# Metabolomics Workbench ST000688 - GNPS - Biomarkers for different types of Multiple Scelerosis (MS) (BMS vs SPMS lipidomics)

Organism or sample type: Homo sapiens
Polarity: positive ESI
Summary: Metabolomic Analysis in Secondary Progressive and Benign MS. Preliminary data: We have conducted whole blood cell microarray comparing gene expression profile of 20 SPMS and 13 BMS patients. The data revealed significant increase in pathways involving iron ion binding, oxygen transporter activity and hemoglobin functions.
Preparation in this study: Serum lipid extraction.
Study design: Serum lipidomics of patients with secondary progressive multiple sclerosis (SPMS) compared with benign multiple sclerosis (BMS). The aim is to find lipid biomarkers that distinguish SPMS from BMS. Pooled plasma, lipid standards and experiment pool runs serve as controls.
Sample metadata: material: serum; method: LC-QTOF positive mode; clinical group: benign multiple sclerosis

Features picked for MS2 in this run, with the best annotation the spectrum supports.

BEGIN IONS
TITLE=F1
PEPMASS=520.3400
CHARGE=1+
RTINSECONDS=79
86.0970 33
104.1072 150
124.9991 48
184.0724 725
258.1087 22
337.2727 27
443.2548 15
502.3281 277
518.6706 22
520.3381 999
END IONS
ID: LPC 18:2, C26H50NO7P, [M+H]+; lysophosphatidylcholine by its class-specific fragments. Double-bond position and branching are not determined.
Peaks: m/z 520.3381 C26H51NO7P+ precursor | m/z 502.3281 C26H49NO6P+ loss of H2O | m/z 184.0724 C5H15NO4P+ | m/z 124.9991 C2H6O4P+ | m/z 104.1072 C5H14NO+ | m/z 86.0970 C5H12N+

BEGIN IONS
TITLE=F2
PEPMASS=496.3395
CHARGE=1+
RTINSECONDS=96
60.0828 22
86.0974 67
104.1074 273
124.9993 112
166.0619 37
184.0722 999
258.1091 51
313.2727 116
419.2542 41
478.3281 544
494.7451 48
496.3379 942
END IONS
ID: Fragments are those of a lysophosphatidylcholine. Mass fits LPC 16:0, C24H50NO7P, as [M+H]+. The spectrum gives chain length, not branching or attachment site.
Peaks: m/z 496.3379 C24H51NO7P+ precursor | m/z 478.3281 C24H49NO6P+ loss of H2O | m/z 419.2542 C21H40O6P+ loss of C3H11NO | m/z 313.2727 C19H37O3+ loss of C5H14NO4P | m/z 258.1091 C8H21NO6P+ | m/z 184.0722 C5H15NO4P+ | m/z 124.9993 C2H6O4P+ | m/z 104.1074 C5H14NO+ | m/z 86.0974 C5H12N+

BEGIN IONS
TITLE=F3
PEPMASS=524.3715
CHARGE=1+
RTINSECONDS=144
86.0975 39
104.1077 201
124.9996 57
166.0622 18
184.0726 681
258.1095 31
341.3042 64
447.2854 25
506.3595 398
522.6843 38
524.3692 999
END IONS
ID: [M+H]+ of LPC 18:0, C26H54NO7P (rule-based lipid annotation). Branching and the place of the chain on the backbone are not determined.
Peaks: m/z 524.3692 C26H55NO7P+ precursor | m/z 506.3595 C26H53NO6P+ loss of H2O | m/z 341.3042 C21H41O3+ loss of C5H14NO4P | m/z 258.1095 C8H21NO6P+ | m/z 184.0726 C5H15NO4P+ | m/z 124.9996 C2H6O4P+ | m/z 104.1077 C5H14NO+

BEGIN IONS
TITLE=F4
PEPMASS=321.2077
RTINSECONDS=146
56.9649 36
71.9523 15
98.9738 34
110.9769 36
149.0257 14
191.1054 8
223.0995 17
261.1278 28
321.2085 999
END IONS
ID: No annotation.

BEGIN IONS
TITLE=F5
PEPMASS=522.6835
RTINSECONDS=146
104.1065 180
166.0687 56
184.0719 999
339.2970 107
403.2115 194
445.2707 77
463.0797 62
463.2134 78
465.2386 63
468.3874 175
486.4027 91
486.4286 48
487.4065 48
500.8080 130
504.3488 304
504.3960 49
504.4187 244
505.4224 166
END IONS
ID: No annotation.
